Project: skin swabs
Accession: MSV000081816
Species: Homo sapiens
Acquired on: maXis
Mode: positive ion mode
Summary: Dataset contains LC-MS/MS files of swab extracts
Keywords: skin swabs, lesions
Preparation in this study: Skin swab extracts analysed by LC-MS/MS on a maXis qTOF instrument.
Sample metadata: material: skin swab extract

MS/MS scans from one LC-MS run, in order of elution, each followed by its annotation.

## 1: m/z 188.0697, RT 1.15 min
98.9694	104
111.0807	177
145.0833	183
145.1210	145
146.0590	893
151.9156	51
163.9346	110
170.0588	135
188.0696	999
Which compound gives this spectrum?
The ion is C11H10NO2+. (p = 0.98)

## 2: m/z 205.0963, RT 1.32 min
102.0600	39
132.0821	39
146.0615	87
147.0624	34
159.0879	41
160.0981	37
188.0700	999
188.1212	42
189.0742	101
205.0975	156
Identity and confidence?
[M+H]+ of Tryptophan (C11H12N2O2); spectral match. NC(Cc1c[nH]c2ccccc12)C(=O)O The spectrum does not separate it from O=C(O)CNCc1c[nH]c2ccccc12.

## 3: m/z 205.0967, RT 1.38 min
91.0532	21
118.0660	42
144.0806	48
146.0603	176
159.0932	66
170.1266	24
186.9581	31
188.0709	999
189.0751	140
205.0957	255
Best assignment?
C11H12N2O2, seen as [M+H]+. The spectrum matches Tryptophan, NC(Cc1c[nH]c2ccccc12)C(=O)O (MSI level 2). Could also be O=C(O)CNCc1c[nH]c2ccccc12.

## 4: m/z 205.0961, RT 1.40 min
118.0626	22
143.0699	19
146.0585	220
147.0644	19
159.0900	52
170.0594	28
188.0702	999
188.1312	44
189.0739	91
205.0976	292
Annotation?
Level 2: Tryptophan | C11H12N2O2 | [M+H]+ | NC(Cc1c[nH]c2ccccc12)C(=O)O The spectrum does not separate it from O=C(O)CNCc1c[nH]c2ccccc12.

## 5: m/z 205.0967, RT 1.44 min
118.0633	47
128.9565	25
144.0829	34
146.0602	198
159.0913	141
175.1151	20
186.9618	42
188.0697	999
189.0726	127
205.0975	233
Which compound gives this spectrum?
Level 2: Tryptophan | C11H12N2O2 | [M+H]+ | NC(Cc1c[nH]c2ccccc12)C(=O)O The spectrum does not separate it from O=C(O)CNCc1c[nH]c2ccccc12.

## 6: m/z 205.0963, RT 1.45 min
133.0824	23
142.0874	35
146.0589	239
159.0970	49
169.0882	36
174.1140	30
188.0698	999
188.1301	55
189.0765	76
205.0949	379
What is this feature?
Level 2: Tryptophan | C11H12N2O2 | [M+H]+ | NC(Cc1c[nH]c2ccccc12)C(=O)O Could also be O=C(O)CNCc1c[nH]c2ccccc12.

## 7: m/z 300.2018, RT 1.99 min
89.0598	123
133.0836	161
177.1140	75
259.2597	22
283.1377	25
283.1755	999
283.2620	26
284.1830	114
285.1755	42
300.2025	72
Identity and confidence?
The ion is C12H30NO7+. This ion alone may not settle the call. (p = 0.92)

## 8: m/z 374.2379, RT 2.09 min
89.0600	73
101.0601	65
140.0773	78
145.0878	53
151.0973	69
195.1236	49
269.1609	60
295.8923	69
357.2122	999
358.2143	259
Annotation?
Ion C15H36NO9+, likely [M+NH4]+ of C15H32O9; structure open. Likely class: Glycerolipids. (p = 0.94).
Structure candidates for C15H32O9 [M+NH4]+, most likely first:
  OCCOCCOCCOCCOCC(O)COCCOCCO (in silico) (0.06)
  1,3-bis[2-[2-(2-hydroxyethoxy)ethoxy]ethoxy]propan-2-ol, OCCOCCOCCOCC(O)COCCOCCOCCO (0.05)
  OCCOCCOCCOCCOCCOCC(O)COCCO (in silico) (0.03)
  other (0.86)

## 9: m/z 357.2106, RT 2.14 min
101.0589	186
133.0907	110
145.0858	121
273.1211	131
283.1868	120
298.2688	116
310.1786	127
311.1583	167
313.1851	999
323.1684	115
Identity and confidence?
The ion is C15H33O9+. This ion alone may not settle the call. (p = 0.96)

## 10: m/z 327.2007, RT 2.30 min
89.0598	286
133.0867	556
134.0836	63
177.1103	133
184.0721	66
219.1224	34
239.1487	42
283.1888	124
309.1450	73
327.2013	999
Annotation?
C14H30O8, seen as [M+H]+; assigned to heptaethylene glycol, OCCOCCOCCOCCOCCOCCOCCO. (p = 0.91).
Structure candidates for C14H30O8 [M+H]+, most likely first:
  heptaethylene glycol, OCCOCCOCCOCCOCCOCCOCCO (0.91)
  other (0.09)

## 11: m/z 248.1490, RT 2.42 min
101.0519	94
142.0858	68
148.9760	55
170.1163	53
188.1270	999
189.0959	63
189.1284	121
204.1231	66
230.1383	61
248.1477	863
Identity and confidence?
Main product ions: 188.1270 C9H18NO3+, 142.0858 C7H12NO2+. Ion C11H22NO5+, likely [M+H]+ of C11H21NO5; structure open. (p = 0.94).
Structure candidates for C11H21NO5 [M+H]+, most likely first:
  3-[(2,4-dihydroxy-3,3-dimethylbutanoyl)amino]propyl acetate, CC(=O)OCCCNC(=O)C(O)C(C)(C)CO (0.16)
  CC(=O)OCC(C)(C)C(O)C(=O)NCCCO (in silico) (0.04)
  other (0.80)

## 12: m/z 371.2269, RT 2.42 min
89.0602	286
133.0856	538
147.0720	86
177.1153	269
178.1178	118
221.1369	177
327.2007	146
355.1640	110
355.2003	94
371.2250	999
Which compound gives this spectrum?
The ion is C16H35O9+. (p = 0.97)

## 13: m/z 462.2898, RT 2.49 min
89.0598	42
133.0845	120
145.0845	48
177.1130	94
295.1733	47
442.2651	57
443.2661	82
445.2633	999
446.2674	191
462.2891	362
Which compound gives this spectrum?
Ion C19H44NO11+, likely [M+NH4]+ of C19H40O11; structure open. (p = 0.95).
Structure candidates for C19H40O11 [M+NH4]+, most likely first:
  OCCOCCOCCOCCOCCOCC(O)COCCOCCOCCO (in silico) (0.06)
  OCCOCCOCCOCCOCC(O)COCCOCCOCCOCCO (in silico) (0.04)
  other (0.90)

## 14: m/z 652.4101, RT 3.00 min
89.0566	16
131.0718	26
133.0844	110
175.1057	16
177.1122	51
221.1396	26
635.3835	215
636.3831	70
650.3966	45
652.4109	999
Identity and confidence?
The ion is C28H62NO15+. (p = 0.98)

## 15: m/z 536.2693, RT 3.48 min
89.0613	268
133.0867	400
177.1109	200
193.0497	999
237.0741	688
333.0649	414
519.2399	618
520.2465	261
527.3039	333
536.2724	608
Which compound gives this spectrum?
Fragment formulas: 519.2399 C24H39O12+, 237.0741 C12H13O5+, 193.0497 C10H9O4+, 177.1109 C8H17O4+, 133.0867 C6H13O3+, 89.0613 C4H9O2+. The ion is C24H42NO12+. (p = 0.98)

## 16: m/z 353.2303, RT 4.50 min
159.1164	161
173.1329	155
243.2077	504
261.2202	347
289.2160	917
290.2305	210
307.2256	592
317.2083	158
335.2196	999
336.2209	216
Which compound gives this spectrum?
Fragment formulas: 335.2196 C20H31O4+, 307.2256 C19H31O3+, 289.2160 C19H29O2+, 243.2077 C18H27+. Ion C20H33O5+, likely [M+H]+ of C20H32O5; structure open. (p = 0.92)

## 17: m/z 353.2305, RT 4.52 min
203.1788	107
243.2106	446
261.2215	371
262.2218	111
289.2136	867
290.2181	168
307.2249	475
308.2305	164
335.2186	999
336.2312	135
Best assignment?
Peaks explained: 335.2186 C20H31O4+, 307.2249 C19H31O3+, 289.2136 C19H29O2+. Ion C20H33O5+, likely [M+H]+ of C20H32O5; structure open. (p = 0.95)

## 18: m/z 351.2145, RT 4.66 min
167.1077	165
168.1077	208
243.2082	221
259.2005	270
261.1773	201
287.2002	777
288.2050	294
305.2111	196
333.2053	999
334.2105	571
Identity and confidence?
Main product ions: 333.2053 C20H29O4+, 305.2111 C19H29O3+, 287.2002 C19H27O2+, 243.2082 C18H27+, 167.1077 C10H15O2+. The ion is C20H31O5+. (p = 0.95)

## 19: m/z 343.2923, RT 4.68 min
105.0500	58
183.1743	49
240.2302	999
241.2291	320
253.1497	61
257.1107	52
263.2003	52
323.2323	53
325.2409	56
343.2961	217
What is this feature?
Fragments: 241.2291 C14H29N2O+, 240.2302 C15H30NO+. The ion is C19H39N2O3+. (p = 0.93)

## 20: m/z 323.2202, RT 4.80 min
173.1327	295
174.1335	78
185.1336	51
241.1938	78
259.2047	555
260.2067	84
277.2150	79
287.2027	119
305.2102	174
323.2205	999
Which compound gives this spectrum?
The ion is C19H31O4+. (p = 1.00)
